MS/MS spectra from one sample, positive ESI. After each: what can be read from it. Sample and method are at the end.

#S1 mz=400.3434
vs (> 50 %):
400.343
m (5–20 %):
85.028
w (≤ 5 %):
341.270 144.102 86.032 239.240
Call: acylcarnitine; CAR 16:0; C23H45NO4; [M+H]+. RT = 8.7 min.
Fragment ions: 85.028: C4H5O2+ | 144.102: C7H14NO2+ | 341.270: C20H37O4+ (C3H9N lost) | 400.343: precursor

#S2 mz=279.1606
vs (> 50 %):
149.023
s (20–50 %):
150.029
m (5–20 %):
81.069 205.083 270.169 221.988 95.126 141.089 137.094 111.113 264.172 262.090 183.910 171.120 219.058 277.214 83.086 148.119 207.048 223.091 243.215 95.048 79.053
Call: Ion C16H23O4+, likely [M+H]+ of C16H22O4; structure open. Class: Benzene and substituted derivatives. (p = 0.90). RT = 8.7 min.
Structure candidates for C16H22O4 [M+H]+, most likely first: Dibutyl phthalate, CCCCOC(=O)c1ccccc1C(=O)OCCCC, p=26% | Butyl isobutyl phthalate, CCCCOC(=O)c1ccccc1C(=O)OCC(C)C, p=6% | none of these, p=68%
Fragment ions: 79.053: C6H7+ | 81.069: C6H9+ | 83.086: C6H11+ | 95.048: C6H7O+ | 149.023: C8H5O3+

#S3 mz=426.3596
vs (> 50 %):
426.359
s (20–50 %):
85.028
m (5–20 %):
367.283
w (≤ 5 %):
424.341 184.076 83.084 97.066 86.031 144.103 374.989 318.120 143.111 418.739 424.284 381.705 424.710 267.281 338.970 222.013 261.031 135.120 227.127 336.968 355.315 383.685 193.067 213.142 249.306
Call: CAR 18:1, C25H47NO4, [M+H]+; acylcarnitine by its class-specific fragments. RT = 8.8 min.
Fragment ions: 85.028: C4H5O2+ | 144.103: C7H14NO2+ | 227.127: C12H19O4+ | 367.283: C22H39O4+ (C3H9N lost) | 426.359: precursor

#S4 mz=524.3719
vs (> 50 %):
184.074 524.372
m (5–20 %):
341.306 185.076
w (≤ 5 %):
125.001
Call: Composition C26H55NO7P+; not identified further. (p = 1.00). RT = 8.9 min.
Fragment ions: 125.001: C2H6O4P+ | 184.074: C5H15NO4P+ | 341.306: C21H41O3+ | 524.372: precursor

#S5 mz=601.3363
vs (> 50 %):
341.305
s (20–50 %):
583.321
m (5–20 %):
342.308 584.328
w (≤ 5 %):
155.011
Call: Lipid LPI 18:0 (C27H53O12P, [M+H]+); chains and positions are not fixed. (p = 0.93). RT = 8.9 min.
Fragment ions: 155.011: C3H8O5P+ | 341.305: C21H41O3+ | 583.321: C27H52O11P+ (H2O lost)

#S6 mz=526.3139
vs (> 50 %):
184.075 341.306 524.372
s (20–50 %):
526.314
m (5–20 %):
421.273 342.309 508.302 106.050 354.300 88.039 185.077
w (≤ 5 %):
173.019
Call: Lipid LPS 18:0 (C24H48NO9P, [M+H]+); chains and positions are not fixed. (p = 0.92). RT = 9.0 min.
Fragment ions: 88.039: C3H6NO2+ | 106.050: C3H8NO3+ | 341.306: C21H41O3+ | 354.300: C21H40NO3+ | 421.273: C21H42O6P+ | 508.302: C24H47NO8P+ (H2O lost) | 526.314: precursor

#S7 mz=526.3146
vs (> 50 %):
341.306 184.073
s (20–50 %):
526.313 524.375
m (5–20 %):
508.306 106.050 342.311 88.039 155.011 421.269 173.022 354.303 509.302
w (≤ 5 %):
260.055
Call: Lipid LPS 18:0 (C24H48NO9P, [M+H]+); chains and positions are not fixed. (p = 0.92). RT = 9.0 min.
Fragment ions: 88.039: C3H6NO2+ | 106.050: C3H8NO3+ | 155.011: C3H8O5P+ | 184.073: C5H15NO4P+ | 341.306: C21H41O3+ | 421.269: C21H42O6P+ | 508.306: C24H47NO8P+ (H2O lost) | 526.313: precursor

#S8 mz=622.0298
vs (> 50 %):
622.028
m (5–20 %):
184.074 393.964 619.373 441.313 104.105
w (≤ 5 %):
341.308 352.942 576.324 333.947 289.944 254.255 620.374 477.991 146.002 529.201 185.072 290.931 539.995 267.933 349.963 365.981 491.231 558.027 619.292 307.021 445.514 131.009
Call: Unassigned. RT = 9.1 min

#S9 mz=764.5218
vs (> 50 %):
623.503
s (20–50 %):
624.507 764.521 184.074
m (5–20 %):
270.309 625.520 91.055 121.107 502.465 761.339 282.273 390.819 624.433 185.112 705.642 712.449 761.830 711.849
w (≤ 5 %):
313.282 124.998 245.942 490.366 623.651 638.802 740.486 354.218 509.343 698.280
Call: Composition C43H75NO8P+; not identified further. Class: Glycerophospholipids. (p = 0.92). RT = 9.3 min.
Fragment ions: 91.055: C7H7+ | 354.218: C19H33NO3P+ | 490.366: C26H53NO5P+ | 502.465: C33H60NO2+ | 509.343: C29H50O5P+ | 623.503: C41H67O4+ | 624.433: C35H63NO6P+ | 625.520: C41H69O4+ | 764.521: precursor

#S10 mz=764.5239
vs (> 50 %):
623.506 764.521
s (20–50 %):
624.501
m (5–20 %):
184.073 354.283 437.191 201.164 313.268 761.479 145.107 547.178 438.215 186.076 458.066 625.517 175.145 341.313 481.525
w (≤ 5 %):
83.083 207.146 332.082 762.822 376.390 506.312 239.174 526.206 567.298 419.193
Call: Composition C43H75NO8P+; not identified further. (p = 0.97). RT = 9.4 min.
Fragment ions: 184.073: C5H15NO4P+ | 186.076: C8H12NO4+ | 201.164: C15H21+ | 623.506: C41H67O4+ | 625.517: C41H69O4+ | 764.521: precursor

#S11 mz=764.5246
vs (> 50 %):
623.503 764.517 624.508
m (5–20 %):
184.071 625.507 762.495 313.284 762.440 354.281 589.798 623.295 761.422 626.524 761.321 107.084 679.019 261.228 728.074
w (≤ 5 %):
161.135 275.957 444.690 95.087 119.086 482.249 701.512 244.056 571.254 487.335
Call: Composition C43H75NO8P+; not identified further. Class: Glycerophospholipids. (p = 0.92). RT = 9.4 min.
Fragment ions: 95.087: C7H11+ | 119.086: C9H11+ | 354.281: C24H36NO+ | 623.503: C41H67O4+ | 624.508: C37H71NO4P+ | 764.517: precursor

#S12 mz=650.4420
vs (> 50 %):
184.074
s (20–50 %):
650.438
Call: Composition C33H65NO9P+; not identified further. (p = 1.00). RT = 9.5 min.
Fragment ions: 184.074: C5H15NO4P+ | 650.438: precursor

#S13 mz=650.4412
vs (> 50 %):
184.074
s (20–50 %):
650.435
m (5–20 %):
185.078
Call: Composition C33H65NO9P+; not identified further. (p = 1.00). RT = 9.6 min

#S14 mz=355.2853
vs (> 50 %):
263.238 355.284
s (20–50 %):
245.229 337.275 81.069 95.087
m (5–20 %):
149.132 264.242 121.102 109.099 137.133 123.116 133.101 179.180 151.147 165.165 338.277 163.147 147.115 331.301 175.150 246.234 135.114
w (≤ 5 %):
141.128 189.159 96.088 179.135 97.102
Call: Ion C21H39O4+, likely [M+H]+ of C21H38O4; structure open. (p = 0.96). RT = 9.6 min.
Fragment ions: 81.069: C6H9+ | 95.087: C7H11+ | 97.102: C7H13+ | 121.102: C9H13+ | 123.116: C9H15+ | 133.101: C10H13+ | 137.133: C10H17+ | 141.128: C9H17O+ | 149.132: C11H17+ | 151.147: C11H19+ | 163.147: C12H19+ | 165.165: C12H21+ | 179.180: C13H23+ | 263.238: C18H31O+ (C3H8O3 lost) | 337.275: C21H37O3+ (H2O lost) | 355.284: precursor

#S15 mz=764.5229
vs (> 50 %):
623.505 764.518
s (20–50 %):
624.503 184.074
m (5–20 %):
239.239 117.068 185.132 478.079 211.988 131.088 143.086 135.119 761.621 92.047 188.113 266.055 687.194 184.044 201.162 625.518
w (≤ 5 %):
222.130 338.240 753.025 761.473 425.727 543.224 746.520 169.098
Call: Composition C43H75NO8P+; not identified further. (p = 0.98). RT = 9.8 min.
Fragment ions: 143.086: C11H11+ | 169.098: C6H18O3P+ | 184.074: C5H15NO4P+ | 185.132: C14H17+ | 201.162: C15H21+ | 623.505: C41H67O4+ | 625.518: C41H69O4+ | 764.518: precursor

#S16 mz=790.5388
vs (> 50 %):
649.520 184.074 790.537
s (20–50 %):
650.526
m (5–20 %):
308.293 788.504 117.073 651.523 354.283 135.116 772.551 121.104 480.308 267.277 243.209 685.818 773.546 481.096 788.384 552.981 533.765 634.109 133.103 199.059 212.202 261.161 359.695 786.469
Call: Composition C45H77NO8P+; not identified further. (p = 0.99). RT = 9.8 min.
Fragment ions: 135.116: C10H15+ | 199.059: C9H11O5+ | 212.202: C13H26NO+ | 243.209: C18H27+ | 261.161: C13H26O3P+ | 308.293: C20H38NO+ | 649.520: C43H69O4+ | 790.537: precursor

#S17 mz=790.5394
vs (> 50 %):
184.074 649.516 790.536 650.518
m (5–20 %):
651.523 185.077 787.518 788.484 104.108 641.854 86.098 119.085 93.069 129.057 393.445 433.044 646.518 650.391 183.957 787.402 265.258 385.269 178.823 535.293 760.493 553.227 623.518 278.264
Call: Composition C45H77NO8P+; not identified further. Class: Glycerophospholipids. (p = 1.00). RT = 9.9 min.
Fragment ions: 86.098: C5H12N+ | 93.069: C7H9+ | 104.108: C5H14NO+ | 119.085: C9H11+ | 184.074: C5H15NO4P+ | 385.269: C18H42O6P+ | 393.445: C28H57+ | 623.518: C38H72O4P+ | 760.493: C43H71NO8P+ (C2H6 lost) | 790.536: precursor

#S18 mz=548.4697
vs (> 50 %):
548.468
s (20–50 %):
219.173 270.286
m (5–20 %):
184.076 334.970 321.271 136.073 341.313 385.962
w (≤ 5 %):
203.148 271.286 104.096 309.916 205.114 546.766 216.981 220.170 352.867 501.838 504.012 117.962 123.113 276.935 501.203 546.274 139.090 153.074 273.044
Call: No annotation. RT = 9.9 min

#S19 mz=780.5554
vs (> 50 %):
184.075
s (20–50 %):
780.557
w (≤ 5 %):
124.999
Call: Fragments are those of a phosphatidylcholine. Mass fits PC 36:5, C44H78NO8P, as [M+H]+. RT = 9.9 min.
Fragment ions: 124.999: C2H6O4P+ | 780.557: precursor

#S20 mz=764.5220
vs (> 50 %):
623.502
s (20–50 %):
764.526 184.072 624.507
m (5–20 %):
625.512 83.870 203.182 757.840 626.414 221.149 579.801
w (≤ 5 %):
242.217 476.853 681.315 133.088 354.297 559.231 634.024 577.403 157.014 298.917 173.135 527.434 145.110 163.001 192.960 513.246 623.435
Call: Composition C43H75NO8P+; not identified further. (p = 0.97). RT = 9.9 min.
Fragment ions: 157.014: C6H5O5+ | 163.001: CH8O7P+ | 184.072: C5H15NO4P+ | 577.403: C34H58O5P+ | 623.502: C41H67O4+ | 626.414: C34H61NO7P+ | 764.526: precursor

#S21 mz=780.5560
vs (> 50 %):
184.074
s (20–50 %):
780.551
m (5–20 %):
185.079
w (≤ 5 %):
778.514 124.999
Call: phosphatidylcholine; PC 36:5; C44H78NO8P; [M+H]+. Sum composition; the individual chains are not resolved. RT = 9.9 min.
Fragment ions: 124.999: C2H6O4P+ | 184.074: C5H15NO4P+ | 780.551: precursor

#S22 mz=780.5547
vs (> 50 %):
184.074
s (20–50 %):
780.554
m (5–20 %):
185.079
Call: Lipid: PC 36:5 (C44H78NO8P, [M+H]+). Sum composition; the individual chains are not resolved. RT = 9.9 min

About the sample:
Species: Mus musculus
Acquired on: Bruker impact HD (Q-TOF)
Preparation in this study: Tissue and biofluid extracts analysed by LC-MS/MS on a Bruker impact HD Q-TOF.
This injection: treatment: saline (vehicle control); material: fetal liver; time: embryonic day 17.5
Title: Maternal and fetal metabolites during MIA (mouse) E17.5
